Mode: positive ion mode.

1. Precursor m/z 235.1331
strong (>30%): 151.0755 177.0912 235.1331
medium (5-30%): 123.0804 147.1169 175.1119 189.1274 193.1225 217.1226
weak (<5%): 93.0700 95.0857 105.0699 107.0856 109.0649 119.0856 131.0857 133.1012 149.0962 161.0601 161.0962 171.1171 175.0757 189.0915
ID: Likely formula C14H18O3 ([M+H]+, ion C14H19O3+). Confidence 0.76. Retention time: 7.1 min.
Fragment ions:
  235.1331 precursor
  217.1226 C14H17O2+
  193.1225 C12H17O2+
  189.1274 C13H17O+
  189.0915 C12H13O2+
  177.0912 C11H13O2+
  175.1119 C12H15O+
  175.0757 C11H11O2+
  171.1171 C13H15+
  161.0962 C11H13O+
  161.0601 C10H9O2+
  151.0755 C9H11O2+
  149.0962 C10H13O+
  147.1169 C11H15+
  133.1012 C10H13+
  131.0857 C10H11+
  123.0804 C8H11O+
  119.0856 C9H11+
  109.0649 C7H9O+
  107.0856 C8H11+
  105.0699 C8H9+
  95.0857 C7H11+
  93.0700 C7H9+

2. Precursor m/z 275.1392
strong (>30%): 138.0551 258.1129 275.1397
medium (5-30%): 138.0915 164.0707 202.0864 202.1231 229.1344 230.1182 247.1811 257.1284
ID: The ion is C15H19N2O3+. Confidence 1.00. Retention time: 7.1 min.
Fragment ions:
  275.1397 precursor
  258.1129 C15H16NO3+
  257.1284 C15H17N2O2+
  230.1182 C14H16NO2+
  229.1344 C14H17N2O+
  202.1231 C13H16NO+
  202.0864 C12H12NO2+
  164.0707 C9H10NO2+
  138.0915 C8H12NO+
  138.0551 C7H8NO2+

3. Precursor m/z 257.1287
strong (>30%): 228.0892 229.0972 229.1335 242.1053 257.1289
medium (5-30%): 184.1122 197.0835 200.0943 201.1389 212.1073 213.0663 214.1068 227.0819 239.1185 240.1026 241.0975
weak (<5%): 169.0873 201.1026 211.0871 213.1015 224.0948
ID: The ion is C15H17N2O2+. Confidence 1.00. Retention time: 7.1 min.
Fragment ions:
  257.1289 precursor
  242.1053 C14H14N2O2+•
  241.0975 C14H13N2O2+
  240.1026 C15H14NO2+
  239.1185 C15H15N2O+
  229.1335 C14H17N2O+
  229.0972 C13H13N2O2+
  228.0892 C13H12N2O2+•
  227.0819 C13H11N2O2+
  213.1015 C13H13N2O+
  213.0663 C12H9N2O2+
  212.1073 C14H14NO+
  211.0871 C13H11N2O+
  201.1389 C13H17N2+
  201.1026 C12H13N2O+
  200.0943 C12H12N2O+•
  197.0835 C13H11NO+•
  184.1122 C13H14N+

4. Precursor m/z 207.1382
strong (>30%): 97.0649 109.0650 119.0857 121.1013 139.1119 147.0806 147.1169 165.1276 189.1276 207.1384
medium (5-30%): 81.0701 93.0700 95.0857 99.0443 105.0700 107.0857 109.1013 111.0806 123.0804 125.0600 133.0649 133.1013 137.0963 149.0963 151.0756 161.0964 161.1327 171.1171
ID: Likely formula C13H18O2 ([M+H]+, ion C13H19O2+). Confidence 0.91. Retention time: 7.2 min.
Fragment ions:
  207.1384 precursor
  189.1276 C13H17O+
  171.1171 C13H15+
  165.1276 C11H17O+
  161.1327 C12H17+
  161.0964 C11H13O+
  151.0756 C9H11O2+
  149.0963 C10H13O+
  147.1169 C11H15+
  147.0806 C10H11O+
  139.1119 C9H15O+
  137.0963 C9H13O+
  133.1013 C10H13+
  133.0649 C9H9O+
  125.0600 C7H9O2+
  123.0804 C8H11O+
  121.1013 C9H13+
  119.0857 C9H11+
  111.0806 C7H11O+
  109.1013 C8H13+
  109.0650 C7H9O+
  107.0857 C8H11+
  105.0700 C8H9+
  99.0443 C5H7O2+
  97.0649 C6H9O+
  95.0857 C7H11+
  93.0700 C7H9+
  81.0701 C6H9+

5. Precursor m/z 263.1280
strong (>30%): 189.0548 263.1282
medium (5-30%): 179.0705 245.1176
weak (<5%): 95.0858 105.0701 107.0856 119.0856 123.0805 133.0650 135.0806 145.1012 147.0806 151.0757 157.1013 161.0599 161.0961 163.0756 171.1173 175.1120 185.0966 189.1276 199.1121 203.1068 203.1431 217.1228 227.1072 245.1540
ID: The ion is C15H19O4+. Confidence 1.00. Retention time: 7.2 min.
Fragment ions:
  263.1282 precursor
  245.1176 C15H17O3+
  227.1072 C15H15O2+
  217.1228 C14H17O2+
  203.1068 C13H15O2+
  199.1121 C14H15O+
  189.1276 C13H17O+
  189.0548 C11H9O3+
  185.0966 C13H13O+
  179.0705 C10H11O3+
  175.1120 C12H15O+
  171.1173 C13H15+
  163.0756 C10H11O2+
  161.0961 C11H13O+
  161.0599 C10H9O2+
  157.1013 C12H13+
  151.0757 C9H11O2+
  147.0806 C10H11O+
  135.0806 C9H11O+
  133.0650 C9H9O+
  123.0805 C8H11O+
  119.0856 C9H11+
  107.0856 C8H11+
  105.0701 C8H9+
  95.0858 C7H11+

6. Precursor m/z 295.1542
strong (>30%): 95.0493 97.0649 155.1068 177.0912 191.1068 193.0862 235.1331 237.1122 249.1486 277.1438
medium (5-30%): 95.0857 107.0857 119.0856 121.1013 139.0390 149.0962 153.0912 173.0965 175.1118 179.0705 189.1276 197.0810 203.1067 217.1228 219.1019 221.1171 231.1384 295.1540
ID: Likely formula C16H22O5 ([M+H]+, ion C16H23O5+). Confidence 0.78. Retention time: 7.2 min.
Fragment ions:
  295.1540 precursor
  277.1438 C16H21O4+
  249.1486 C15H21O3+
  237.1122 C13H17O4+
  235.1331 C14H19O3+
  231.1384 C15H19O2+
  221.1171 C13H17O3+
  219.1019 C13H15O3+
  217.1228 C14H17O2+
  203.1067 C13H15O2+
  197.0810 C10H13O4+
  193.0862 C11H13O3+
  191.1068 C12H15O2+
  189.1276 C13H17O+
  179.0705 C10H11O3+
  177.0912 C11H13O2+
  175.1118 C12H15O+
  173.0965 C12H13O+
  155.1068 C9H15O2+
  153.0912 C9H13O2+
  149.0962 C10H13O+
  139.0390 C7H7O3+
  121.1013 C9H13+
  119.0856 C9H11+
  107.0857 C8H11+
  97.0649 C6H9O+
  95.0857 C7H11+
  95.0493 C6H7O+

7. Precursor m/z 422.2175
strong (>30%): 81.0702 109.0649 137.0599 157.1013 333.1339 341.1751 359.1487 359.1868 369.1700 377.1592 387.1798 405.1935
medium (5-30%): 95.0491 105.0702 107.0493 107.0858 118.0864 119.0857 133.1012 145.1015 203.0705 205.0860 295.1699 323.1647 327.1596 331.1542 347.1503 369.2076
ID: The ion is C22H32NO7+. Confidence 0.98. Retention time: 7.2 min.
Fragment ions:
  387.1798 C22H27O6+
  377.1592 C20H25O7+
  369.1700 C22H25O5+
  359.1868 C21H27O5+
  359.1487 C20H23O6+
  347.1503 C19H23O6+
  341.1751 C21H25O4+
  333.1339 C18H21O6+
  331.1542 C19H23O5+
  327.1596 C20H23O4+
  323.1647 C21H23O3+
  295.1699 C20H23O2+
  205.0860 C12H13O3+
  203.0705 C12H11O3+
  157.1013 C12H13+
  137.0599 C8H9O2+
  133.1012 C10H13+
  119.0857 C9H11+
  109.0649 C7H9O+
  107.0858 C8H11+
  107.0493 C7H7O+
  105.0702 C8H9+
  95.0491 C6H7O+
  81.0702 C6H9+

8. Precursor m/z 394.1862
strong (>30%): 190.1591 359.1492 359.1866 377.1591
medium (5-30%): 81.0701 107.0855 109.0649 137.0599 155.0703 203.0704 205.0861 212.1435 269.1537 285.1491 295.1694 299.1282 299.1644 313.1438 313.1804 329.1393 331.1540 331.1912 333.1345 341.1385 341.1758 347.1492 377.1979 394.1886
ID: The ion is C20H28NO7+. Confidence 0.98. Retention time: 7.2 min.
Fragment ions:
  394.1886 precursor
  377.1591 C20H25O7+
  359.1492 C20H23O6+
  347.1492 C19H23O6+
  341.1385 C20H21O5+
  333.1345 C18H21O6+
  331.1540 C19H23O5+
  329.1393 C19H21O5+
  313.1438 C19H21O4+
  299.1644 C19H23O3+
  299.1282 C18H19O4+
  285.1491 C18H21O3+
  269.1537 C18H21O2+
  212.1435 C15H18N+
  205.0861 C12H13O3+
  203.0704 C12H11O3+
  190.1591 C13H20N+
  155.0703 C8H11O3+
  137.0599 C8H9O2+
  109.0649 C7H9O+
  107.0855 C8H11+
  81.0701 C6H9+

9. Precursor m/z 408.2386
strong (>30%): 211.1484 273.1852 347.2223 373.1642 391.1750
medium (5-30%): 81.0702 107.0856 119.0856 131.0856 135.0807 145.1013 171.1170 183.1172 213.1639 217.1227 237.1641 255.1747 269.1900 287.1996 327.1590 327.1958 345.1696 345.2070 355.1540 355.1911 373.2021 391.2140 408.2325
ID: Likely formula C22H30O6 ([M+NH4]+, ion C22H34NO6+). Confidence 0.97. Retention time: 7.3 min.
Fragment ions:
  373.2021 C22H29O5+
  355.1911 C22H27O4+
  347.2223 C21H31O4+
  345.2070 C21H29O4+
  345.1696 C20H25O5+
  327.1958 C21H27O3+
  327.1590 C20H23O4+
  273.1852 C18H25O2+
  269.1900 C19H25O+
  255.1747 C18H23O+
  217.1227 C14H17O2+
  213.1639 C16H21+
  211.1484 C16H19+
  183.1172 C14H15+
  171.1170 C13H15+
  135.0807 C9H11O+
  131.0856 C10H11+
  119.0856 C9H11+
  107.0856 C8H11+
  81.0702 C6H9+

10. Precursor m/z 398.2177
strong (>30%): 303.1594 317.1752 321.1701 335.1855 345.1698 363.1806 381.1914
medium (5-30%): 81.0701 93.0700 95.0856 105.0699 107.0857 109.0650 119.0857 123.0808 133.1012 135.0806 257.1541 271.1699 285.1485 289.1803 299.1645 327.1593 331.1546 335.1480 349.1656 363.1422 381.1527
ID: Likely formula C20H28O7 ([M+NH4]+, ion C20H32NO7+). Confidence 0.98. Retention time: 7.3 min.
Fragment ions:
  381.1914 C20H29O7+
  363.1806 C20H27O6+
  349.1656 C19H25O6+
  345.1698 C20H25O5+
  335.1855 C19H27O5+
  331.1546 C19H23O5+
  327.1593 C20H23O4+
  321.1701 C18H25O5+
  317.1752 C19H25O4+
  303.1594 C18H23O4+
  299.1645 C19H23O3+
  289.1803 C18H25O3+
  285.1485 C18H21O3+
  271.1699 C18H23O2+
  257.1541 C17H21O2+
  135.0806 C9H11O+
  133.1012 C10H13+
  123.0808 C8H11O+
  119.0857 C9H11+
  109.0650 C7H9O+
  107.0857 C8H11+
  105.0699 C8H9+
  95.0856 C7H11+
  93.0700 C7H9+
  81.0701 C6H9+

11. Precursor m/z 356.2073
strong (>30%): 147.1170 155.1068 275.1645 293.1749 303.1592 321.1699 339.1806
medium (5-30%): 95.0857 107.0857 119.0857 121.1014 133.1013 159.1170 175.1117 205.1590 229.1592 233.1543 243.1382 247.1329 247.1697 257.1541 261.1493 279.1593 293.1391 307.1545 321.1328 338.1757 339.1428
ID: Likely formula C18H26O6 ([M+NH4]+, ion C18H30NO6+). Confidence 0.96. Retention time: 7.3 min.
Fragment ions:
  339.1806 C18H27O6+
  321.1699 C18H25O5+
  307.1545 C17H23O5+
  303.1592 C18H23O4+
  293.1749 C17H25O4+
  293.1391 C16H21O5+
  279.1593 C16H23O4+
  275.1645 C17H23O3+
  261.1493 C16H21O3+
  257.1541 C17H21O2+
  247.1697 C16H23O2+
  247.1329 C15H19O3+
  243.1382 C16H19O2+
  233.1543 C15H21O2+
  229.1592 C16H21O+
  205.1590 C14H21O+
  175.1117 C12H15O+
  159.1170 C12H15+
  155.1068 C9H15O2+
  147.1170 C11H15+
  133.1013 C10H13+
  121.1014 C9H13+
  119.0857 C9H11+
  107.0857 C8H11+
  95.0857 C7H11+

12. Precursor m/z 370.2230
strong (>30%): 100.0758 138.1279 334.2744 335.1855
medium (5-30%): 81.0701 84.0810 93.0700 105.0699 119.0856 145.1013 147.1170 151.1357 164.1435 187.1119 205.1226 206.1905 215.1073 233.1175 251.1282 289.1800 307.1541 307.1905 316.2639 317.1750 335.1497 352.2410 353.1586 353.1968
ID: The ion is C19H32NO6+. Confidence 0.99. Retention time: 7.3 min.
Fragment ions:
  353.1968 C19H29O6+
  335.1855 C19H27O5+
  317.1750 C19H25O4+
  307.1905 C18H27O4+
  307.1541 C17H23O5+
  289.1800 C18H25O3+
  251.1282 C14H19O4+
  206.1905 C14H24N+
  205.1226 C13H17O2+
  187.1119 C13H15O+
  164.1435 C11H18N+
  147.1170 C11H15+
  119.0856 C9H11+
  105.0699 C8H9+
  93.0700 C7H9+
  81.0701 C6H9+

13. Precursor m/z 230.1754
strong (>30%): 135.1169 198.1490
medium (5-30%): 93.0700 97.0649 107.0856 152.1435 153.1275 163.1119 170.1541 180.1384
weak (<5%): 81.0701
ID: Likely formula C12H23NO3 ([M+H]+, ion C12H24NO3+). Class: Fatty Acyls. Confidence 1.00. Retention time: 7.3 min.
Fragment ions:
  198.1490 C11H20NO2+
  180.1384 C11H18NO+
  170.1541 C10H20NO+
  163.1119 C11H15O+
  153.1275 C10H17O+
  152.1435 C10H18N+
  135.1169 C10H15+
  107.0856 C8H11+
  97.0649 C6H9O+
  93.0700 C7H9+
  81.0701 C6H9+

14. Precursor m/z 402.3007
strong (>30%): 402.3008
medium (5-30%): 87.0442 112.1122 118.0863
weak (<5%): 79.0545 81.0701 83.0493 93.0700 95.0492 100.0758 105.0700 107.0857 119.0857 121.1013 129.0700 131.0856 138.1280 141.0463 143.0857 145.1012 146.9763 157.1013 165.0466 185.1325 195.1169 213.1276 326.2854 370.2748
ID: The ion is C25H40NO3+. Confidence 1.00. Retention time: 7.3 min.
Fragment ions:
  402.3008 precursor
  370.2748 C24H36NO2+
  326.2854 C23H36N+
  213.1276 C15H17O+
  195.1169 C15H15+
  185.1325 C14H17+
  157.1013 C12H13+
  143.0857 C11H11+
  138.1280 C9H16N+
  131.0856 C10H11+
  129.0700 C10H9+
  121.1013 C9H13+
  119.0857 C9H11+
  118.0863 C5H12NO2+
  112.1122 C7H14N+
  107.0857 C8H11+
  105.0700 C8H9+
  100.0758 C5H10NO+
  95.0492 C6H7O+
  93.0700 C7H9+
  87.0442 C4H7O2+
  83.0493 C5H7O+
  81.0701 C6H9+
  79.0545 C6H7+

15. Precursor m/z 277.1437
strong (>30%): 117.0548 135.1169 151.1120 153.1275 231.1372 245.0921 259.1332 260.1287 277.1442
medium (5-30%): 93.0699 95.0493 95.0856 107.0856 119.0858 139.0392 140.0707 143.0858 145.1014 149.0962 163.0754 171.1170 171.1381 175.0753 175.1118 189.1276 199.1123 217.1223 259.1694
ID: The ion is C16H21O4+. Confidence 0.99. Retention time: 7.3 min.
Fragment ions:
  277.1442 precursor
  259.1332 C16H19O3+
  217.1223 C14H17O2+
  199.1123 C14H15O+
  189.1276 C13H17O+
  175.1118 C12H15O+
  175.0753 C11H11O2+
  171.1170 C13H15+
  163.0754 C10H11O2+
  153.1275 C10H17O+
  151.1120 C10H15O+
  149.0962 C10H13O+
  143.0858 C11H11+
  139.0392 C7H7O3+
  135.1169 C10H15+
  119.0858 C9H11+
  117.0548 C5H9O3+
  107.0856 C8H11+
  95.0856 C7H11+
  95.0493 C6H7O+
  93.0699 C7H9+

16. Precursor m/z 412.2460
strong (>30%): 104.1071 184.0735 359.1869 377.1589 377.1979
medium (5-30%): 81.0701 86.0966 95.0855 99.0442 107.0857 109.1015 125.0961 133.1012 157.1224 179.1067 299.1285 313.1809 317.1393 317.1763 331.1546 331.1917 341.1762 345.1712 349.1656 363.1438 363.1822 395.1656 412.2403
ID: lysophosphatidylcholine; LPC 10:0; C18H38NO7P; [M+H]+. Retention time: 7.3 min.
Fragment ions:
  313.1809 C16H28NO3P+•
  184.0735 C5H15NO4P+
  179.1067 C11H15O2+
  157.1224 C9H17O2+
  133.1012 C10H13+
  125.0961 C8H13O+
  109.1015 C8H13+
  107.0857 C8H11+
  104.1071 C5H14NO+
  99.0442 C5H7O2+
  95.0855 C7H11+
  86.0966 C5H12N+
  81.0701 C6H9+

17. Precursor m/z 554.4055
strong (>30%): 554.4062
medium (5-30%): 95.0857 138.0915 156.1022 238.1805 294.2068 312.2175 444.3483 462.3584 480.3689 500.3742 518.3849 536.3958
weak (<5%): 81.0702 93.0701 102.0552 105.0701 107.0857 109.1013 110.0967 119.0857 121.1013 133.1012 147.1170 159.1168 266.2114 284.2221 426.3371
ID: Likely formula C31H55NO7 ([M+H]+, ion C31H56NO7+). Confidence 0.89. Retention time: 7.3 min.
Fragment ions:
  554.4062 precursor
  536.3958 C31H54NO6+
  518.3849 C31H52NO5+
  500.3742 C31H50NO4+
  480.3689 C28H50NO5+
  462.3584 C28H48NO4+
  444.3483 C28H46NO3+
  426.3371 C28H44NO2+
  312.2175 C17H30NO4+
  294.2068 C17H28NO3+
  284.2221 C16H30NO3+
  266.2114 C16H28NO2+
  238.1805 C14H24NO2+
  159.1168 C12H15+
  156.1022 C8H14NO2+
  147.1170 C11H15+
  138.0915 C8H12NO+
  133.1012 C10H13+
  121.1013 C9H13+
  119.0857 C9H11+
  110.0967 C7H12N+
  109.1013 C8H13+
  107.0857 C8H11+
  105.0701 C8H9+
  102.0552 C4H8NO2+
  95.0857 C7H11+
  93.0701 C7H9+
  81.0702 C6H9+

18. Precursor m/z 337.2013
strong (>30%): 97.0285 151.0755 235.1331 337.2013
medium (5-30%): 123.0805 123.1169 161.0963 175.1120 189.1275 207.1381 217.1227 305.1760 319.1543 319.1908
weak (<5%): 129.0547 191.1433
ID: Likely formula C19H28O5 ([M+H]+, ion C19H29O5+). Confidence 0.83. Retention time: 7.3 min.
Fragment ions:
  337.2013 precursor
  319.1908 C19H27O4+
  305.1760 C18H25O4+
  235.1331 C14H19O3+
  217.1227 C14H17O2+
  207.1381 C13H19O2+
  191.1433 C13H19O+
  189.1275 C13H17O+
  175.1120 C12H15O+
  161.0963 C11H13O+
  151.0755 C9H11O2+
  129.0547 C6H9O3+
  123.1169 C9H15+
  123.0805 C8H11O+
  97.0285 C5H5O2+

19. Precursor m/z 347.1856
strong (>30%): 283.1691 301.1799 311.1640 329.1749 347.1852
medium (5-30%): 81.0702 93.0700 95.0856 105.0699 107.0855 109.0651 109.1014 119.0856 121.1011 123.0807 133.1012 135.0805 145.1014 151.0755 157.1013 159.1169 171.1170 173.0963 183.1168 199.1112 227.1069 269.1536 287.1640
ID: The ion is C20H27O5+. Confidence 1.00. Retention time: 7.4 min.
Fragment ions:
  347.1852 precursor
  329.1749 C20H25O4+
  311.1640 C20H23O3+
  301.1799 C19H25O3+
  287.1640 C18H23O3+
  283.1691 C19H23O2+
  269.1536 C18H21O2+
  227.1069 C15H15O2+
  199.1112 C14H15O+
  183.1168 C14H15+
  173.0963 C12H13O+
  171.1170 C13H15+
  159.1169 C12H15+
  157.1013 C12H13+
  151.0755 C9H11O2+
  135.0805 C9H11O+
  133.1012 C10H13+
  123.0807 C8H11O+
  121.1011 C9H13+
  119.0856 C9H11+
  109.1014 C8H13+
  109.0651 C7H9O+
  107.0855 C8H11+
  105.0699 C8H9+
  95.0856 C7H11+
  93.0700 C7H9+
  81.0702 C6H9+

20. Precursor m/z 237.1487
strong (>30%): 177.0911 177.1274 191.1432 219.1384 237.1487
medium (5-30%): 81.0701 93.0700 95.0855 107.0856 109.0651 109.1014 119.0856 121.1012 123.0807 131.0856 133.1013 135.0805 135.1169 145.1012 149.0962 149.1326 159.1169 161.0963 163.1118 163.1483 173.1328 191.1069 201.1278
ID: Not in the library, but it fragments like Damsin (C=C1C(=O)OC2C1CCC(C)C1CCC(=O)C12C) offset by -12.0000 = -C. 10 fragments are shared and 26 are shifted. Formula C14H20O3, [M+H]+. The link is tentative. Retention time: 7.4 min.
Fragment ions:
  237.1487 precursor
  219.1384 C14H19O2+
  201.1278 C14H17O+
  191.1432 C13H19O+
  191.1069 C12H15O2+
  177.1274 C12H17O+
  177.0911 C11H13O2+
  173.1328 C13H17+
  163.1483 C12H19+
  163.1118 C11H15O+
  161.0963 C11H13O+
  159.1169 C12H15+
  149.1326 C11H17+
  149.0962 C10H13O+
  135.1169 C10H15+
  135.0805 C9H11O+
  133.1013 C10H13+
  131.0856 C10H11+
  123.0807 C8H11O+
  121.1012 C9H13+
  119.0856 C9H11+
  109.1014 C8H13+
  109.0651 C7H9O+
  107.0856 C8H11+
  95.0855 C7H11+
  93.0700 C7H9+
  81.0701 C6H9+

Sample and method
Source given for the study: Ocean Environmental Samples
Instrument: Q Exactive
Method: Q Exactive
Study: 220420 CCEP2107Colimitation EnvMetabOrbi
